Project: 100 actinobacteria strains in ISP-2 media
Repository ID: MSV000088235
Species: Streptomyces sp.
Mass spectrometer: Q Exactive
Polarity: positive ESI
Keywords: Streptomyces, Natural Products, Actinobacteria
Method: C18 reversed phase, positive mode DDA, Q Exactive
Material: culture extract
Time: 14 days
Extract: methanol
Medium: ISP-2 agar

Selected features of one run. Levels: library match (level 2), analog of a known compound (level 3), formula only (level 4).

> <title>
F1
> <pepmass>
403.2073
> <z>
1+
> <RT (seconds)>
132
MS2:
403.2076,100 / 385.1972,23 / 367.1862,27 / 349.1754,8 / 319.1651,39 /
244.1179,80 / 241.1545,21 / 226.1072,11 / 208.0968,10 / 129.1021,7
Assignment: C18H31N2O8+; most likely C18H30N2O8 as [M+H]+. No structure assigned. Likely class: Carboxylic acids and derivatives.
Peaks: 403.2076: precursor | 385.1972: C18H29N2O7+ (loss of H2O) | 367.1862: C18H27N2O6+ (loss of 2 H2O) | 349.1754: C18H25N2O5+ (loss of 3 H2O) | 319.1651: C17H23N2O4+ (loss of CH8O4) | 244.1179: C11H18NO5+ | 241.1545: C12H21N2O3+ | 226.1072: C11H16NO4+ | 208.0968: C11H14NO3+ | 129.1021: C6H13N2O+

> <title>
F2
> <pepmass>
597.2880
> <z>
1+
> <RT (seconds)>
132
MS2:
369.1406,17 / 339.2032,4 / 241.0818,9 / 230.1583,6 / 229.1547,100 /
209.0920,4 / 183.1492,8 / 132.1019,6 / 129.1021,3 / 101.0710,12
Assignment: C26H41N6O10+; most likely C26H40N6O10 as [M+H]+. No structure assigned.
Peaks: 369.1406: C15H21N4O7+ | 241.0818: C10H13N2O5+ | 229.1547: C11H21N2O3+ | 209.0920: C10H13N2O3+ | 183.1492: C10H19N2O+ | 132.1019: C6H14NO2+ | 101.0710: C4H9N2O+
Possible structures for C26H40N6O10 [M+H]+ (probability): CCC(C)C(NC(=O)C1CCCN1C(=O)C(CCC(N)=O)NC(=O)C(CCC(=O)O)NC(=O)C1CCC(=O)N1)C(=O)O (in silico): 11% | CC(C)CC(NC(=O)C1CCCN1C(=O)C(CCC(N)=O)NC(=O)C(CCC(=O)O)NC(=O)C1CCC(=O)N1)C(=O)O (in silico): 3% | something else: 86%

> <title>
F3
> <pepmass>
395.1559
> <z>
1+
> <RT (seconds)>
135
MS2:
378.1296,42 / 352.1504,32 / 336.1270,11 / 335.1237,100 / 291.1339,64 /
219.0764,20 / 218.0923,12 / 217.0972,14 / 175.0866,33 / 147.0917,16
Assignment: C17H23N4O7+; most likely C17H22N4O7 as [M+H]+. No structure assigned.
Peaks: 378.1296: C17H20N3O7+ (loss of NH3) | 352.1504: C16H22N3O6+ (loss of HNCO) | 335.1237: C16H19N2O6+ (loss of CH4N2O) | 291.1339: C15H19N2O4+ | 219.0764: C11H11N2O3+ | 218.0923: C11H12N3O2+ | 217.0972: C12H13N2O2+ | 175.0866: C10H11N2O+ | 147.0917: C9H11N2+
Possible structures for C17H22N4O7 [M+H]+ (probability): Cc1cc2nc(C(=O)NC(N)=O)c(=O)n(CC(O)C(O)C(O)CO)c2cc1C (in silico): 11% | something else: 89%

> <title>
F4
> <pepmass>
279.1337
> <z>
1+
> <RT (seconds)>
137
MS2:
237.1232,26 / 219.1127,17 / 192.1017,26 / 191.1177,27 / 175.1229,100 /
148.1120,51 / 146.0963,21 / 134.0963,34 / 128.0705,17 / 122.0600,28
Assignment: C14H19N2O4+; most likely C14H18N2O4 as [M+H]+. No structure assigned.
Peaks: 237.1232: C12H17N2O3+ (loss of C2H2O) | 219.1127: C12H15N2O2+ (loss of C2H4O2) | 192.1017: C11H14NO2+ (loss of C3H5NO2) | 191.1177: C11H15N2O+ (loss of C3H4O3) | 175.1229: C11H15N2+ | 148.1120: C10H14N+ | 146.0963: C10H12N+ | 134.0963: C9H12N+ | 128.0705: C6H10NO2+ | 122.0600: C7H8NO+

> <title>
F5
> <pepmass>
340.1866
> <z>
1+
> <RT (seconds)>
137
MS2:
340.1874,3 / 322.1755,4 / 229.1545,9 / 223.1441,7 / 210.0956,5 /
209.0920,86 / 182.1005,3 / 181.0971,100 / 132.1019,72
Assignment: C16H26N3O5+; most likely C16H25N3O5 as [M+H]+. No structure assigned.
Peaks: 340.1874: precursor | 229.1545: C11H21N2O3+ | 223.1441: C12H19N2O2+ | 209.0920: C10H13N2O3+ | 181.0971: C9H13N2O2+ | 132.1019: C6H14NO2+
Possible structures for C16H25N3O5 [M+H]+ (probability): CCC(C)C(NC(=O)C1CCCN1C(=O)C1CCC(=O)N1)C(=O)O (in silico): 7% | CC(C)CC(NC(=O)C1CCCN1C(=O)C1CCC(=O)N1)C(=O)O (in silico): 4% | something else: 89%

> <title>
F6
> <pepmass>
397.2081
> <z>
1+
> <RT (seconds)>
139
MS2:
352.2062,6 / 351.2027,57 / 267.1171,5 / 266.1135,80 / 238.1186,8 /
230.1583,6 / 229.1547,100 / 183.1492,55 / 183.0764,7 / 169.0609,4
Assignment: C18H29N4O6+; most likely C18H28N4O6 as [M+H]+. No structure assigned. Likely class: Polypeptides.
Peaks: 351.2027: C17H27N4O4+ (loss of CH2O2) | 266.1135: C12H16N3O4+ | 238.1186: C11H16N3O3+ | 229.1547: C11H21N2O3+ | 183.1492: C10H19N2O+ | 183.0764: C8H11N2O3+
Possible structures for C18H28N4O6 [M+H]+ (probability): CCC(C)C(NC(=O)C1CCCN1C(=O)CNC(=O)C1CCC(=O)N1)C(=O)O (in silico): 18% | CC(C)CC(NC(=O)C1CCCN1C(=O)CNC(=O)C1CCC(=O)N1)C(=O)O (in silico): 5% | something else: 77%

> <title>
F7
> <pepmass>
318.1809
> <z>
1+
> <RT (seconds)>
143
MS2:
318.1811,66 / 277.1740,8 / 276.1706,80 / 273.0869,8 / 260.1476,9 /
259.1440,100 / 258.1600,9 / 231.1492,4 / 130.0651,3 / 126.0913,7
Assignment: C17H24N3O3+; most likely C17H23N3O3 as [M+H]+. No structure assigned.
Peaks: 318.1811: precursor | 276.1706: C15H22N3O2+ (loss of C2H2O) | 259.1440: C15H19N2O2+ (loss of C2H5NO) | 258.1600: C15H20N3O+ (loss of C2H4O2) | 231.1492: C14H19N2O+ (loss of C3H5NO2) | 126.0913: C7H12NO+
Possible structures for C17H23N3O3 [M+H]+ (probability): CC(=O)NCCCCC1NC(=O)C(Cc2ccccc2)NC1=O (in silico): 17% | something else: 83%

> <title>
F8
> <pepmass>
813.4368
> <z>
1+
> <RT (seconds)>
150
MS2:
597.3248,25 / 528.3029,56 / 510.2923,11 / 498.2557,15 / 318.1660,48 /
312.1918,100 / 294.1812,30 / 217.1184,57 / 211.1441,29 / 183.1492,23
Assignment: C36H61N8O13+; most likely C36H60N8O13 as [M+H]+. No structure assigned.
Peaks: 294.1812: C15H24N3O3+ | 217.1184: C9H17N2O4+ | 211.1441: C11H19N2O2+ | 183.1492: C10H19N2O+

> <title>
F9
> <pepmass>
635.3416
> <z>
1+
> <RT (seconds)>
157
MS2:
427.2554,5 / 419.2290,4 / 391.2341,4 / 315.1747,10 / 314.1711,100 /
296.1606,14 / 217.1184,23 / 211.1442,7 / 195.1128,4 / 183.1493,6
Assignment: C30H47N6O9+; most likely C30H46N6O9 as [M+H]+. No structure assigned. Likely class: Polypeptides.
Peaks: 427.2554: C20H35N4O6+ | 314.1711: C14H24N3O5+ | 296.1606: C14H22N3O4+ | 211.1442: C11H19N2O2+ | 195.1128: C10H15N2O2+ | 183.1493: C10H19N2O+
Possible structures for C30H46N6O9 [M+H]+ (probability): CC(C)CC(NC(=O)C1CCCN1C(=O)C1CCC(=O)N1)C(=O)N1CCCC1C(=O)N1CCCC1C(=O)NC(C(=O)O)C(C)O (in silico): 13% | CCC(C)C(NC(=O)C1CCCN1C(=O)C1CCC(=O)N1)C(=O)N1CCCC1C(=O)N1CCCC1C(=O)NC(C(=O)O)C(C)O (in silico): 3% | something else: 84%

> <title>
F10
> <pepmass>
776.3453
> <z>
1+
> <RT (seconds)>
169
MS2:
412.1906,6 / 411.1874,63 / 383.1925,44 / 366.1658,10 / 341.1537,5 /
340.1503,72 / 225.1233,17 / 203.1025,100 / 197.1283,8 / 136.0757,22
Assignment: C35H50N7O13+; most likely C35H49N7O13 as [M+H]+. No structure assigned. Likely class: Polypeptides.
Peaks: 225.1233: C11H17N2O3+ | 203.1025: C8H15N2O4+ | 197.1283: C10H17N2O2+ | 136.0757: C8H10NO+
Possible structures for C35H49N7O13 [M+H]+ (probability): CC(C)CC(NC(=O)C1CCC(=O)N1)C(=O)NC(CC(=O)O)C(=O)NC(C)C(=O)NC(Cc1ccc(O)cc1)C(=O)N1CCCC1C(=O)NC(CO)C(=O)O (in silico): 10% | something else: 90%

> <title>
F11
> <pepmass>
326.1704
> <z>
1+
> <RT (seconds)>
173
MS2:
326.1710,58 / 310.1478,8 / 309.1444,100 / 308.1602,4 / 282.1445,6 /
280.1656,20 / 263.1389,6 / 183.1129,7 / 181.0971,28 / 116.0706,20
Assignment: C15H24N3O5+; most likely C15H23N3O5 as [M+H]+. No structure assigned.
Peaks: 326.1710: precursor | 309.1444: C15H21N2O5+ (loss of NH3) | 282.1445: C13H20N3O4+ (loss of C2H4O) | 280.1656: C14H22N3O3+ (loss of CH2O2) | 263.1389: C14H19N2O3+ (loss of CH5NO2) | 183.1129: C9H15N2O2+ | 181.0971: C9H13N2O2+ | 116.0706: C5H10NO2+

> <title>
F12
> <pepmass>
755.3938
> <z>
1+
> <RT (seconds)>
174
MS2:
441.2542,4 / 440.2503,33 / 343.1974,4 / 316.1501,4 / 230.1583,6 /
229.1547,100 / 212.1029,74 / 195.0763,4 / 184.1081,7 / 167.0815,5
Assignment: C33H55N8O12+; most likely C33H54N8O12 as [M+H]+. No structure assigned.
Peaks: 229.1547: C11H21N2O3+ | 212.1029: C9H14N3O3+ | 184.1081: C8H14N3O2+ | 167.0815: C8H11N2O2+

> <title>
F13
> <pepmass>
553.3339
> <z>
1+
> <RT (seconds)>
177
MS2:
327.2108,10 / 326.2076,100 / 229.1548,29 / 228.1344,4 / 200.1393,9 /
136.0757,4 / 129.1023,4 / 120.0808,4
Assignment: C26H45N6O7+; most likely C26H44N6O7 as [M+H]+. No structure assigned.
Peaks: 326.2076: C16H28N3O4+ | 229.1548: C11H21N2O3+ | 200.1393: C9H18N3O2+ | 129.1023: C6H13N2O+
Possible structures for C26H44N6O7 [M+H]+ (probability): CCC(C)C(NC(=O)C(N)CC(N)=O)C(=O)N1CCCC1C(=O)N1CCCC1C(=O)NC(CC(C)C)C(=O)O: 30% | CCC(C)C(NC(=O)C1CCCN1C(=O)C1CCCN1C(=O)C(NC(=O)C(N)CC(N)=O)C(C)CC)C(=O)O (in silico): 8% | something else: 62%

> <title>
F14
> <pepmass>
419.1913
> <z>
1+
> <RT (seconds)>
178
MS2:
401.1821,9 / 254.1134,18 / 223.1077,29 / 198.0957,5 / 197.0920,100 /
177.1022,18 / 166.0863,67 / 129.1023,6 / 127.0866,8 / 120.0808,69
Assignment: C20H27N4O6+; most likely C20H26N4O6 as [M+H]+. No structure assigned.
Peaks: 401.1821: C20H25N4O5+ (loss of H2O) | 254.1134: C11H16N3O4+ | 223.1077: C11H15N2O3+ | 197.0920: C9H13N2O3+ | 177.1022: C10H13N2O+ | 166.0863: C9H12NO2+ | 129.1023: C6H13N2O+ | 127.0866: C6H11N2O+ | 120.0808: C8H10N+

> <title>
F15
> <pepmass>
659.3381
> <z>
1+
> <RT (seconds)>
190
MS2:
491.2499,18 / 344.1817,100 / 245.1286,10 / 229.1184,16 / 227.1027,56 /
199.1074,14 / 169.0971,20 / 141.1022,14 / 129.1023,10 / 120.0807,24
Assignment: C32H47N6O9+; most likely C32H46N6O9 as [M+H]+. No structure assigned. Likely class: Carboxylic acids and derivatives.
Peaks: 491.2499: C24H35N4O7+ | 344.1817: C15H26N3O6+ | 245.1286: C14H17N2O2+ | 227.1027: C10H15N2O4+ | 199.1074: C9H15N2O3+ | 169.0971: C8H13N2O2+ | 141.1022: C7H13N2O+ | 129.1023: C6H13N2O+ | 120.0807: C8H10N+
Possible structures for C32H46N6O9 [M+H]+ (probability): CC(N)C(=O)N1CCCC1C(=O)NC(Cc1ccccc1)C(=O)N1CCCC1C(=O)NC(CCC(=O)O)C(=O)NC(C(=O)O)C(C)C (in silico): 23% | something else: 77%

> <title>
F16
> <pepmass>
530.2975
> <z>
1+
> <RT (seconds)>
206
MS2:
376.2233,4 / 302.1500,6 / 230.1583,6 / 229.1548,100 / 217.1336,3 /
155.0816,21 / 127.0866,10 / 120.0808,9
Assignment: C27H40N5O6+; most likely C27H39N5O6 as [M+H]+. No structure assigned.
Peaks: 302.1500: C16H20N3O3+ | 229.1548: C11H21N2O3+ | 155.0816: C7H11N2O2+ | 127.0866: C6H11N2O+ | 120.0808: C8H10N+
Possible structures for C27H39N5O6 [M+H]+ (probability): CCC(C)C(NC(=O)C1CCCN1C(=O)C(Cc1ccccc1)NC(=O)C1CCCN1C(=O)CN)C(=O)O: 49% | CC(C)CC(NC(=O)C1CCCN1C(=O)C(Cc1ccccc1)NC(=O)C1CCCN1C(=O)CN)C(=O)O: 21% | something else: 30%

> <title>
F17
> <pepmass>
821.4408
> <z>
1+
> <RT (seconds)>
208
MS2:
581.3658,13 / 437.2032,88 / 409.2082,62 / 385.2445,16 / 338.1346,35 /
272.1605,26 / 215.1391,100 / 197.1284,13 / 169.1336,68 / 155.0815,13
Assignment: C38H61N8O12+; most likely C38H60N8O12 as [M+H]+. No structure assigned. Likely class: Polypeptides.
Peaks: 215.1391: C10H19N2O3+ | 197.1284: C10H17N2O2+ | 169.1336: C9H17N2O+ | 155.0815: C7H11N2O2+
Possible structures for C38H60N8O12 [M+H]+ (probability): CC(C)CC(NC(=O)C(NC(=O)C1CCCN1C(=O)C(CCC(=O)O)NC(=O)C1CCC(=O)N1)C(C)C)C(=O)NCC(=O)N1CCCC1C(=O)NC(C(=O)O)C(C)C (in silico): 20% | something else: 80%

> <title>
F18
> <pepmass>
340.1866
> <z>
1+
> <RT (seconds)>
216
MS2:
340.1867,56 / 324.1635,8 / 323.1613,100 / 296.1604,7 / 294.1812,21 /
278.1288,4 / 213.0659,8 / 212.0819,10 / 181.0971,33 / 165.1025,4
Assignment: C16H26N3O5+; most likely C16H25N3O5 as [M+H]+. No structure assigned.
Peaks: 340.1867: precursor | 323.1613: C16H23N2O5+ (loss of NH3) | 296.1604: C14H22N3O4+ (loss of C2H4O) | 294.1812: C15H24N3O3+ (loss of CH2O2) | 181.0971: C9H13N2O2+

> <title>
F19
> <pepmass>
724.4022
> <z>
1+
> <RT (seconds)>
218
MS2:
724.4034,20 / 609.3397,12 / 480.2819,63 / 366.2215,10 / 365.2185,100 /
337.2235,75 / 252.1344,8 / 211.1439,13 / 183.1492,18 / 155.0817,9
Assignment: C37H54N7O8+; most likely C37H53N7O8 as [M+H]+. No structure assigned.
Peaks: 724.4034: precursor | 480.2819: C23H38N5O6+ | 252.1344: C12H18N3O3+ | 211.1439: C11H19N2O2+ | 183.1492: C10H19N2O+ | 155.0817: C7H11N2O2+
Possible structures for C37H53N7O8 [M+H]+ (probability): CCC(C)C(NC(=O)C1CCCN1C(=O)CNC(=O)C1CCCN1C(=O)C(Cc1ccccc1)NC(=O)C1CCCN1)C(=O)N1CCCC1C(=O)O (in silico): 15% | CC(C)CC(NC(=O)C1CCCN1C(=O)CNC(=O)C1CCCN1C(=O)C(Cc1ccccc1)NC(=O)C1CCCN1)C(=O)N1CCCC1C(=O)O (in silico): 3% | something else: 82%

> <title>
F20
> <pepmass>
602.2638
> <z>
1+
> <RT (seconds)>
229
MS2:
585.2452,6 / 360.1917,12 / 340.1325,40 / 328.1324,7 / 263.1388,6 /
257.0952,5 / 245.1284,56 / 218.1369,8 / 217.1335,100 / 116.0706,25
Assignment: C29H40N5O7S+; most likely C29H39N5O7S as [M+H]+. No structure assigned.
Peaks: 340.1325: C15H22N3O4S+ | 263.1388: C14H19N2O3+ | 245.1284: C14H17N2O2+ | 217.1335: C13H17N2O+ | 116.0706: C5H10NO2+
Possible structures for C29H39N5O7S [M+H]+ (probability): CSCCC(NC(=O)C1CCC(=O)N1)C(=O)N1CCCC1C(=O)NC(Cc1ccccc1)C(=O)N1CCCC1C(=O)O (in silico): 22% | something else: 78%

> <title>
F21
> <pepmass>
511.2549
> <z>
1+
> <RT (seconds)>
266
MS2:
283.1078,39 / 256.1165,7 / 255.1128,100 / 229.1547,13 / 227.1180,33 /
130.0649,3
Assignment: C27H35N4O6+; most likely C27H34N4O6 as [M+H]+. No structure assigned.
Peaks: 283.1078: C16H15N2O3+ | 255.1128: C15H15N2O2+ | 229.1547: C11H21N2O3+ | 227.1180: C14H15N2O+

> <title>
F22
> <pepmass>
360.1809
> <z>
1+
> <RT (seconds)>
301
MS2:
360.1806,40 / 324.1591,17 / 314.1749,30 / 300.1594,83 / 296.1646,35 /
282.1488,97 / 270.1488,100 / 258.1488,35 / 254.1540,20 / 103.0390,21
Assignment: C20H26NO5+; most likely C20H25NO5 as [M+H]+. No structure assigned.
Peaks: 360.1806: precursor | 324.1591: C20H22NO3+ (loss of 2 H2O) | 314.1749: C19H24NO3+ (loss of CH2O2) | 300.1594: C18H22NO3+ (loss of C2H4O2) | 296.1646: C19H22NO2+ (loss of CH2O2 + H2O) | 282.1488: C18H20NO2+ (loss of C2H6O3) | 270.1488: C17H20NO2+ (loss of C3H6O3) | 258.1488: C16H20NO2+ | 254.1540: C17H20NO+ | 103.0390: C4H7O3+

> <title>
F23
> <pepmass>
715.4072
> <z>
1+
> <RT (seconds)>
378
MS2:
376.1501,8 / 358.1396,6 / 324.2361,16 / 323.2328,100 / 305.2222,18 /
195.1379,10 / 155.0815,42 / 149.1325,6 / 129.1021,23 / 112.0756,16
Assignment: No confident match or formula.

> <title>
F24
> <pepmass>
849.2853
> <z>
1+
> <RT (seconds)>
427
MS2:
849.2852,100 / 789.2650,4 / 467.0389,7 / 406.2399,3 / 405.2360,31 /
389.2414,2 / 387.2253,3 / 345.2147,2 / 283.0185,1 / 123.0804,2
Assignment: Unknown.

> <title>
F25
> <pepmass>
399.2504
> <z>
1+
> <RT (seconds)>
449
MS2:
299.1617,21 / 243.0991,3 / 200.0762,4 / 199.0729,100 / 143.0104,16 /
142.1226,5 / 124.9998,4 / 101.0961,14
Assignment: [M+H]+, C18H39O7P, CCCCOCCOP(=O)(OCCOCCCC)OCCOCCCC, Tri(butoxyethyl)phosphate [level 2]. Compound class: Organic acids and derivatives > Organic phosphoric acids and derivatives.
Peaks: 299.1617: C12H28O6P+ (piece *OP(=O)(OCCOCCCC)OCCOCCCC) | 243.0991: C8H20O6P+ | 199.0729: C6H16O5P+ | 143.0104: C2H8O5P+ | 124.9998: C2H6O4P+

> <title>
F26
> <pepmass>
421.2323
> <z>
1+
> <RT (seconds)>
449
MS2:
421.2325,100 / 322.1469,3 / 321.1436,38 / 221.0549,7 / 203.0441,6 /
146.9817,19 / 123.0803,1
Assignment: C18H39NaO7P+; most likely C18H39O7P as [M+Na]+. No structure assigned. Likely class: Organic phosphoric acids and derivatives.
Peaks: 421.2325: precursor | 321.1436: C12H27NaO6P+ | 221.0549: C6H15NaO5P+ | 203.0441: C6H13NaO4P+ | 146.9817: C2H5NaO4P+
Possible structures for C18H39O7P [M+Na]+ (probability): Tri(butoxyethyl)phosphate, CCCCOCCOP(=O)(OCCOCCCC)OCCOCCCC: 17% | something else: 83%

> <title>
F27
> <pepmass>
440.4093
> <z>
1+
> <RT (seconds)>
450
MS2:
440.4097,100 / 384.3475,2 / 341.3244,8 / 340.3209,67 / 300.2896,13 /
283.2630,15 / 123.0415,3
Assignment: C27H54NO3+; most likely C27H53NO3 as [M+H]+. No structure assigned.
Peaks: 440.4097: precursor | 340.3209: C21H42NO2+ | 300.2896: C18H38NO2+ | 283.2630: C18H35O2+
Possible structures for C27H53NO3 [M+H]+ (probability): CCCCCCCCCCCCCCCC(=O)OCCN1C(C)(C)CC(O)CC1(C)C (in silico): 21% | something else: 79%

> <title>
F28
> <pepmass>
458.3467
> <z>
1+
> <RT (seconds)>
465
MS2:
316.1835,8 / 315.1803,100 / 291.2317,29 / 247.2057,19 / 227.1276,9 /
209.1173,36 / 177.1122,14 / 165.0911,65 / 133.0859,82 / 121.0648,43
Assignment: C25H48NO6+; most likely C25H44O6 as [M+NH4]+. No structure assigned. Likely class: Benzene and substituted derivatives.
Peaks: 315.1803: C16H27O6+ | 247.2057: C17H27O+ | 227.1276: C12H19O4+ | 209.1173: C12H17O3+ | 165.0911: C10H13O2+ | 121.0648: C8H9O+
Possible structures for C25H44O6 [M+NH4]+ (probability): CCCCCCC(C)(C)c1ccc(OCCOCCOCCOCCOCCO)cc1: 43% | CCCCCCCCCc1ccc(OCCOCCOCCOCCOCCO)cc1: 11% | CCCCCC(C)(CC)c1ccc(OCCOCCOCCOCCOCCO)cc1: 4% | CCC(C)CCC(CC)c1ccc(OCCOCCOCCOCCOCCO)cc1: 4% | something else: 38%

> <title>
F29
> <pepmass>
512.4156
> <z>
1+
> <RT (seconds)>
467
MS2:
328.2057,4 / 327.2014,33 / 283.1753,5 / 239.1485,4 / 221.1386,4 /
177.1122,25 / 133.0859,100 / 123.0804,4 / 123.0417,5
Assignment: C26H58NO8+; most likely C26H54O8 as [M+NH4]+. No structure assigned. Likely class: Organooxygen compounds.
Peaks: 327.2014: C14H31O8+ | 283.1753: C12H27O7+ | 221.1386: C10H21O5+ | 177.1122: C8H17O4+ | 133.0859: C6H13O3+ | 123.0804: C8H11O+
Possible structures for C26H54O8 [M+NH4]+ (probability): Dodecylheptaglycol, CCCCCCCCCCCCOCCOCCOCCOCCOCCOCCOCCO: 38% | CCCCCCCCCCC(C)OCCOCCOCCOCCOCCOCCOCCO (in silico): 4% | CCCCCCCC(CCCC)OCCOCCOCCOCCOCCOCCOCCO: 4% | something else: 54%

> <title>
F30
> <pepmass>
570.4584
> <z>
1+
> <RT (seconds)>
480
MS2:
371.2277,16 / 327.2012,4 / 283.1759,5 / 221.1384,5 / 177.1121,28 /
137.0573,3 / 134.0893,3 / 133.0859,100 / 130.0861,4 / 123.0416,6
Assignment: C29H64NO9+; most likely C29H60O9 as [M+NH4]+. No structure assigned. Likely class: Organooxygen compounds.
Peaks: 371.2277: C16H35O9+ | 283.1759: C12H27O7+ | 221.1384: C10H21O5+ | 177.1121: C8H17O4+ | 133.0859: C6H13O3+
Possible structures for C29H60O9 [M+NH4]+ (probability): CCCCCCCCCCCC(C)OCCOCCOCCOCCOCCOCCOCCOCCO: 27% | CCCCCCCCCCCCCOCCOCCOCCOCCOCCOCCOCCOCCO: 18% | something else: 55%

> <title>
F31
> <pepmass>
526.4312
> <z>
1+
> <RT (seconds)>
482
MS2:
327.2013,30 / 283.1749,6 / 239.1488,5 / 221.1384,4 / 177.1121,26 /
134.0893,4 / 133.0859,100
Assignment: C27H60NO8+; most likely C27H56O8 as [M+NH4]+. No structure assigned.
Peaks: 327.2013: C14H31O8+ | 283.1749: C12H27O7+ | 239.1488: C10H23O6+
Possible structures for C27H56O8 [M+NH4]+ (probability): CCCCCCCCCCCCCOCCOCCOCCOCCOCCOCCOCCO: 17% | CCCCCCCCCCCC(C)OCCOCCOCCOCCOCCOCCOCCO (in silico): 9% | something else: 74%

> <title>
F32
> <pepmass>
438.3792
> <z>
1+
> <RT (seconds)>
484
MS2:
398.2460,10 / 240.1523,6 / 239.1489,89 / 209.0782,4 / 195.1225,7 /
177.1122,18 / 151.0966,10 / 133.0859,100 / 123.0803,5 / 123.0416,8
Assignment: C23H52NO6+; most likely C23H48O6 as [M+NH4]+. No structure assigned. Likely class: Organooxygen compounds.
Peaks: 239.1489: C10H23O6+ | 195.1225: C8H19O5+ | 151.0966: C6H15O4+ | 123.0803: C8H11O+
Possible structures for C23H48O6 [M+NH4]+ (probability): 2-[2-[2-[2-(2-tridecoxyethoxy)ethoxy]ethoxy]ethoxy]ethanol, CCCCCCCCCCCCCOCCOCCOCCOCCOCCO: 13% | CCCCCCCCCCCC(C)OCCOCCOCCOCCOCCO (in silico): 12% | something else: 75%

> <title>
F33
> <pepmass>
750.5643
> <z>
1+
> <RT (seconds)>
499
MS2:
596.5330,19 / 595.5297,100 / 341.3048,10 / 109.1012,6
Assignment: Level 3: related to PC 30:0, with +C2H4O (+44.0262 Da). So [M+H]+ of C40H80NO9P. The formula is firmer than the structure.
Peaks: 595.5297: C37H71O5+ | 109.1012: C8H13+

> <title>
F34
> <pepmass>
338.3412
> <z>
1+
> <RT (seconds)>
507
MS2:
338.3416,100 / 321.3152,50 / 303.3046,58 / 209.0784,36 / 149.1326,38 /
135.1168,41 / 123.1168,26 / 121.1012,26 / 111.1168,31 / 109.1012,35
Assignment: C22H43NO, [M+H]+: FA 22:1 amide or an isomer (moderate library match).
Peaks: 338.3416: precursor | 321.3152: C22H41O+ (loss of NH3) | 303.3046: C22H39+ (loss of H2O + NH3) | 149.1326: C11H17+ | 135.1168: C10H15+ | 123.1168: C9H15+ | 121.1012: C9H13+ | 111.1168: C8H15+ | 109.1012: C8H13+

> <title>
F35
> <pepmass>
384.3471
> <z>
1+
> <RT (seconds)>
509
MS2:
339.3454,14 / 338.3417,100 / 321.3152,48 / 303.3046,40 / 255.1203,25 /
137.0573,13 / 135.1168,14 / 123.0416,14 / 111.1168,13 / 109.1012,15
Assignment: C23H46NO3+; most likely C23H45NO3 as [M+H]+. No structure assigned.
Peaks: 338.3417: C22H44NO+ (loss of CH2O2) | 321.3152: C22H41O+ (loss of CH5NO2) | 303.3046: C22H39+ (loss of CH7NO3) | 135.1168: C10H15+ | 111.1168: C8H15+ | 109.1012: C8H13+

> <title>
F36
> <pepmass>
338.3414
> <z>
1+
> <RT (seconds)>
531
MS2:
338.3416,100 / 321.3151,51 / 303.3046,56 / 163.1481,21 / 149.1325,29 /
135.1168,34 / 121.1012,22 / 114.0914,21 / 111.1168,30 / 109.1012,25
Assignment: Lipid FA 22:1 amide (C22H43NO, [M+H]+), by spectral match. Belongs to fatty acid amide.
Peaks: 338.3416: precursor | 321.3151: C22H41O+ (loss of NH3) | 303.3046: C22H39+ (loss of H2O + NH3) | 163.1481: C12H19+ | 149.1325: C11H17+ | 135.1168: C10H15+ | 121.1012: C9H13+ | 114.0914: C6H12NO+ | 111.1168: C8H15+ | 109.1012: C8H13+

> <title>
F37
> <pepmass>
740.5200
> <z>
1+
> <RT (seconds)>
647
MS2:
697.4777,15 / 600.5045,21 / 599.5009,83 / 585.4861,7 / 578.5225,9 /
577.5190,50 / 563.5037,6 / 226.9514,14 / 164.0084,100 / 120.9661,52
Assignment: C39H76NNaO8P+; most likely C39H76NO8P as [M+Na]+. No structure assigned.
Peaks: 697.4777: C37H71NaO8P+ (loss of C2H5N) | 599.5009: C37H68NaO4+ | 164.0084: C2H8NNaO4P+
